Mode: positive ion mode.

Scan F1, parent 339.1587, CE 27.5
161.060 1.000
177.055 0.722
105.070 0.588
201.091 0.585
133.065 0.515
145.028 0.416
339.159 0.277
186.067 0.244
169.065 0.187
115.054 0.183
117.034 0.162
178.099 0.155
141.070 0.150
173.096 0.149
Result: Ion formula C21H23O4+; adduct and structure open. Confidence 1.00.
Assigned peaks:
105.070 = C8H9+
115.054 = C9H7+
117.034 = C8H5O+
133.065 = C9H9O+
141.070 = C11H9+
145.028 = C9H5O2+
161.060 = C10H9O2+
169.065 = C12H9O+
173.096 = C12H13O+
177.055 = C10H9O3+
178.099 = C11H14O2+•
186.067 = C12H10O2+•
201.091 = C13H13O2+
339.159 = C21H23O4+ precursor

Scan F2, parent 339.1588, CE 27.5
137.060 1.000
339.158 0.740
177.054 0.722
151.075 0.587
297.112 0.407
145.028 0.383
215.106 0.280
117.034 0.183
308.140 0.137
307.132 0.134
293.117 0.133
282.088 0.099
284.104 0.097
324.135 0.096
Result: Ion formula C21H23O4+; adduct and structure open. Confidence 0.99.
Assigned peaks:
117.034 = C8H5O+
137.060 = C8H9O2+
145.028 = C9H5O2+
151.075 = C9H11O2+
177.054 = C10H9O3+
215.106 = C14H15O2+
293.117 = C19H17O3+
297.112 = C18H17O4+
307.132 = C20H19O3+
308.140 = C20H20O3+•
339.158 = C21H23O4+ precursor

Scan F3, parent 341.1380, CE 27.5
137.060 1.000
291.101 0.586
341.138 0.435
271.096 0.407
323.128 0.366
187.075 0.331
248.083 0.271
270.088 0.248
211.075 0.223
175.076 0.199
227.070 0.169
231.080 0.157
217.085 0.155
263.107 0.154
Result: Ion formula C20H21O5+; adduct and structure open. Confidence 1.00.
Assigned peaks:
137.060 = C8H9O2+
175.076 = C11H11O2+
187.075 = C12H11O2+
211.075 = C14H11O2+
217.085 = C13H13O3+
227.070 = C14H11O3+
231.080 = C17H11O+
248.083 = C17H12O2+•
263.107 = C18H15O2+
270.088 = C16H14O4+•
271.096 = C16H15O4+
291.101 = C19H15O3+
323.128 = C20H19O4+
341.138 = C20H21O5+ precursor

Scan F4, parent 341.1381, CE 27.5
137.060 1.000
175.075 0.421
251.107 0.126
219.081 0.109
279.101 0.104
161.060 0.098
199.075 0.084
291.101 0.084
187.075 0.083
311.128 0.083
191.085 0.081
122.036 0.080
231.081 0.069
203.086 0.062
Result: Ion formula C20H21O5+; adduct and structure open. Confidence 1.00.
Assigned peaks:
137.060 = C8H9O2+
161.060 = C10H9O2+
175.075 = C11H11O2+
187.075 = C12H11O2+
191.085 = C15H11+
199.075 = C13H11O2+
203.086 = C16H11+
219.081 = C16H11O+
231.081 = C17H11O+
251.107 = C17H15O2+
279.101 = C18H15O3+
291.101 = C19H15O3+
311.128 = C19H19O4+

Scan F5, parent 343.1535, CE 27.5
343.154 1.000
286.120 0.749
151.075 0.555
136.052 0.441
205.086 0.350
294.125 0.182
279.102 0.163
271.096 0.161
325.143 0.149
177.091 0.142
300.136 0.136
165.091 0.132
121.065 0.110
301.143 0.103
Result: Ion formula C20H23O5+; adduct and structure open. Confidence 1.00.
Assigned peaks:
121.065 = C8H9O+
136.052 = C8H8O2+•
151.075 = C9H11O2+
165.091 = C10H13O2+
177.091 = C11H13O2+
205.086 = C12H13O3+
271.096 = C16H15O4+
279.102 = C18H15O3+
286.120 = C17H18O4+•
294.125 = C19H18O3+•
300.136 = C18H20O4+•
301.143 = C18H21O4+
325.143 = C20H21O4+
343.154 = C20H23O5+ precursor

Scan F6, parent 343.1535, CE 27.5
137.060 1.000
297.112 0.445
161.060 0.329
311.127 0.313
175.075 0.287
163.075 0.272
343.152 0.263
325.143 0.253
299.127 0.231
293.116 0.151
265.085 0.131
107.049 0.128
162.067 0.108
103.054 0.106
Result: Ion formula C20H23O5+; adduct and structure open. Confidence 1.00.
Assigned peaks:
103.054 = C8H7+
107.049 = C7H7O+
137.060 = C8H9O2+
161.060 = C10H9O2+
162.067 = C10H10O2+•
163.075 = C10H11O2+
175.075 = C11H11O2+
265.085 = C17H13O3+
297.112 = C18H17O4+
299.127 = C18H19O4+
325.143 = C20H21O4+
343.152 = C20H23O5+ precursor

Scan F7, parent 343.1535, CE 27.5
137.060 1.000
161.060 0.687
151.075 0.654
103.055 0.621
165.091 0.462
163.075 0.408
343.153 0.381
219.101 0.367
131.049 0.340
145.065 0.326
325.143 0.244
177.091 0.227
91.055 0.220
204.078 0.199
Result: Ion formula C20H23O5+; adduct and structure open. Confidence 1.00.
Assigned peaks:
91.055 = C7H7+
103.055 = C8H7+
131.049 = C9H7O+
137.060 = C8H9O2+
145.065 = C10H9O+
151.075 = C9H11O2+
161.060 = C10H9O2+
163.075 = C10H11O2+
165.091 = C10H13O2+
177.091 = C11H13O2+
204.078 = C12H12O3+•
219.101 = C13H15O3+
325.143 = C20H21O4+
343.153 = C20H23O5+ precursor

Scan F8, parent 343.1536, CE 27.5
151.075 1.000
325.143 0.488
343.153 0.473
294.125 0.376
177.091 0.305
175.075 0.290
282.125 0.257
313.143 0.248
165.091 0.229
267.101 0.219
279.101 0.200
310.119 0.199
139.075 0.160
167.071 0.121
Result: Ion formula C20H23O5+; adduct and structure open. Confidence 1.00.
Assigned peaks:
139.075 = C8H11O2+
151.075 = C9H11O2+
165.091 = C10H13O2+
167.071 = C9H11O3+
175.075 = C11H11O2+
177.091 = C11H13O2+
267.101 = C17H15O3+
279.101 = C18H15O3+
282.125 = C18H18O3+•
294.125 = C19H18O3+•
313.143 = C19H21O4+
325.143 = C20H21O4+
343.153 = C20H23O5+ precursor

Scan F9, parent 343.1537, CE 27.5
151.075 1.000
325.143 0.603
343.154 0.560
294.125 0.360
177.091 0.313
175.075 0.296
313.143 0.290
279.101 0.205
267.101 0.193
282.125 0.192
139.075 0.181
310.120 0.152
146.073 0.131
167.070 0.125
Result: Ion formula C20H23O5+; adduct and structure open. Confidence 1.00.
Assigned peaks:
139.075 = C8H11O2+
146.073 = C10H10O+•
151.075 = C9H11O2+
167.070 = C9H11O3+
175.075 = C11H11O2+
177.091 = C11H13O2+
267.101 = C17H15O3+
279.101 = C18H15O3+
282.125 = C18H18O3+•
294.125 = C19H18O3+•
310.120 = C19H18O4+•
313.143 = C19H21O4+
325.143 = C20H21O4+
343.154 = C20H23O5+ precursor

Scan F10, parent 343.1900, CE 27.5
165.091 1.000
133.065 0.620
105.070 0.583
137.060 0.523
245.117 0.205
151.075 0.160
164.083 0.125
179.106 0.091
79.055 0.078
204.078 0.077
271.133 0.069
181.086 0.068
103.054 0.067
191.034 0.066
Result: Ion formula C21H27O4+; adduct and structure open. Confidence 1.00.
Assigned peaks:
79.055 = C6H7+
103.054 = C8H7+
105.070 = C8H9+
133.065 = C9H9O+
137.060 = C8H9O2+
151.075 = C9H11O2+
164.083 = C10H12O2+•
165.091 = C10H13O2+
179.106 = C11H15O2+
181.086 = C10H13O3+
191.034 = C10H7O4+
245.117 = C15H17O3+
271.133 = C17H19O3+

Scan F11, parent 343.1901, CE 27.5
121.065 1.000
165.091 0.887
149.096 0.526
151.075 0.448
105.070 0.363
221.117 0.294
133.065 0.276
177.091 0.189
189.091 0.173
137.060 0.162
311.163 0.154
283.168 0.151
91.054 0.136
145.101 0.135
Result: Ion formula C21H27O4+; adduct and structure open. Confidence 0.99.
Assigned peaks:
91.054 = C7H7+
105.070 = C8H9+
121.065 = C8H9O+
133.065 = C9H9O+
137.060 = C8H9O2+
145.101 = C11H13+
149.096 = C10H13O+
151.075 = C9H11O2+
165.091 = C10H13O2+
177.091 = C11H13O2+
189.091 = C12H13O2+
221.117 = C13H17O3+
311.163 = C20H23O3+

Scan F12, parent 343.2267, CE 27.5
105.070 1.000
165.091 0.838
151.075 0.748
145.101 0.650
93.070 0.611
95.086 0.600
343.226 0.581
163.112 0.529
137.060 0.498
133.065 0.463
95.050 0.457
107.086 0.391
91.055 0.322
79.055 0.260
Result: Ion formula C22H31O3+; adduct and structure open. Confidence 1.00.
Assigned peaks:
79.055 = C6H7+
91.055 = C7H7+
93.070 = C7H9+
95.050 = C6H7O+
95.086 = C7H11+
105.070 = C8H9+
107.086 = C8H11+
133.065 = C9H9O+
137.060 = C8H9O2+
145.101 = C11H13+
151.075 = C9H11O2+
163.112 = C11H15O+
165.091 = C10H13O2+
343.226 = C22H31O3+ precursor

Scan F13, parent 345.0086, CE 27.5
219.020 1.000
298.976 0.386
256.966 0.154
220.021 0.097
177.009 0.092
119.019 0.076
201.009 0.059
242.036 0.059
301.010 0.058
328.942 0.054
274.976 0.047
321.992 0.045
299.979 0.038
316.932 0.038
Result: No annotation.

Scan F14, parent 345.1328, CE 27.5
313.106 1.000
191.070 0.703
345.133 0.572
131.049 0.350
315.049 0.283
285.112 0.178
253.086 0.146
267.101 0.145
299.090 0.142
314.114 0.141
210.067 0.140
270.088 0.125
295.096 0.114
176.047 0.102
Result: Ion formula C19H21O6+; adduct and structure open. Confidence 0.99.
Assigned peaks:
131.049 = C9H7O+
176.047 = C10H8O3+•
191.070 = C11H11O3+
210.067 = C14H10O2+•
253.086 = C16H13O3+
267.101 = C17H15O3+
285.112 = C17H17O4+
313.106 = C18H17O5+
345.133 = C19H21O6+ precursor

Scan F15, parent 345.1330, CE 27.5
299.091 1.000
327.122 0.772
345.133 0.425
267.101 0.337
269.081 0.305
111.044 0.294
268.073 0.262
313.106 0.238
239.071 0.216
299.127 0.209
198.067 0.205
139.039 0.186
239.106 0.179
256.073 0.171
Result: C19H21O6+; most likely C19H20O6 as [M+H]+. No structure assigned. Class: 2-arylbenzofuran flavonoids. Confidence 0.99.
Assigned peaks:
111.044 = C6H7O2+
139.039 = C7H7O3+
198.067 = C13H10O2+•
239.071 = C15H11O3+
239.106 = C16H15O2+
256.073 = C15H12O4+•
267.101 = C17H15O3+
268.073 = C16H12O4+•
269.081 = C16H13O4+
299.091 = C17H15O5+
313.106 = C18H17O5+
327.122 = C19H19O5+
345.133 = C19H21O6+ precursor

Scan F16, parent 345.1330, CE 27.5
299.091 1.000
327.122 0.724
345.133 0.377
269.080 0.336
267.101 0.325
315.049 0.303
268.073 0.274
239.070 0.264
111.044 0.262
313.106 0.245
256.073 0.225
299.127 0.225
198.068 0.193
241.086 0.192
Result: C19H21O6+; most likely C19H20O6 as [M+H]+. No structure assigned. Confidence 0.97.
Assigned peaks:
111.044 = C6H7O2+
198.068 = C13H10O2+•
239.070 = C15H11O3+
241.086 = C15H13O3+
256.073 = C15H12O4+•
267.101 = C17H15O3+
268.073 = C16H12O4+•
269.080 = C16H13O4+
299.091 = C17H15O5+
299.127 = C18H19O4+
313.106 = C18H17O5+
327.122 = C19H19O5+
345.133 = C19H21O6+ precursor

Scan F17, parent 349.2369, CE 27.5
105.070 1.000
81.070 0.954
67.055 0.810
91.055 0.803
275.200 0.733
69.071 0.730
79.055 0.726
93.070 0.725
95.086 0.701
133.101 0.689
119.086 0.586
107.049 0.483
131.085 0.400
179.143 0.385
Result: Ion formula C21H33O4+; adduct and structure open. Confidence 1.00.
Assigned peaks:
67.055 = C5H7+
69.071 = C5H9+
79.055 = C6H7+
81.070 = C6H9+
91.055 = C7H7+
93.070 = C7H9+
95.086 = C7H11+
105.070 = C8H9+
107.049 = C7H7O+
119.086 = C9H11+
131.085 = C10H11+
133.101 = C10H13+
179.143 = C12H19O+
275.200 = C18H27O2+
Structure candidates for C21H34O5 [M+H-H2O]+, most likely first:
CCC=CCC1C(=O)C=CC1CCCCCCCC(=O)OCC(O)CO, p=0.38
something else, p=0.62

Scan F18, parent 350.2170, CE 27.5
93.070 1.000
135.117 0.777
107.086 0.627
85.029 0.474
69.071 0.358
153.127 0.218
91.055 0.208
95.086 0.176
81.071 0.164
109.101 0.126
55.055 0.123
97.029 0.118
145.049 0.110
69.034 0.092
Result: C16H32NO7+; most likely C16H28O7 as [M+NH4]+. No structure assigned. Confidence 0.99.
Assigned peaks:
55.055 = C4H7+
69.034 = C4H5O+
69.071 = C5H9+
81.071 = C6H9+
85.029 = C4H5O2+
91.055 = C7H7+
93.070 = C7H9+
95.086 = C7H11+
97.029 = C5H5O2+
107.086 = C8H11+
109.101 = C8H13+
135.117 = C10H15+
145.049 = C6H9O4+
153.127 = C10H17O+

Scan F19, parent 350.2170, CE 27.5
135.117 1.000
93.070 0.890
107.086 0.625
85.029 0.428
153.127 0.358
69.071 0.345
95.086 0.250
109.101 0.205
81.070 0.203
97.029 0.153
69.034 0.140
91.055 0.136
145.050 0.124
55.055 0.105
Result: C16H32NO7+; most likely C16H28O7 as [M+NH4]+. No structure assigned. Confidence 0.99.
Assigned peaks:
55.055 = C4H7+
69.034 = C4H5O+
69.071 = C5H9+
81.070 = C6H9+
85.029 = C4H5O2+
91.055 = C7H7+
93.070 = C7H9+
95.086 = C7H11+
97.029 = C5H5O2+
107.086 = C8H11+
109.101 = C8H13+
135.117 = C10H15+
145.050 = C6H9O4+
153.127 = C10H17O+

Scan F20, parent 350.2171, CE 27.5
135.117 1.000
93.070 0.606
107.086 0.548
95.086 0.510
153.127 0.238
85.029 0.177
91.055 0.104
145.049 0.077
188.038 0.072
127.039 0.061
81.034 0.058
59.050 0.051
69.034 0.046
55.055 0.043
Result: C16H32NO7+; most likely C16H28O7 as [M+NH4]+. No structure assigned. Confidence 0.98.
Assigned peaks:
55.055 = C4H7+
59.050 = C3H7O+
69.034 = C4H5O+
81.034 = C5H5O+
85.029 = C4H5O2+
91.055 = C7H7+
93.070 = C7H9+
95.086 = C7H11+
107.086 = C8H11+
127.039 = C6H7O3+
135.117 = C10H15+
145.049 = C6H9O4+
153.127 = C10H17O+
Structure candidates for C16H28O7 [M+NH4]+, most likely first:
CC(C)C1(OC2OC(CO)C(O)C(O)C2O)CC=C(CO)CC1, p=0.05
CC(C)=CCC(O)C(C)=CCOC1OC(CO)C(O)C(O)C1O, p=0.05
something else, p=0.90

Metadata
Source given for the study: Cinnamomum camphora
Mass spectrometer: Q Exactive
Project: Reference metabolome of Cinnamomum camphora, several tissues, redundant spectra removed
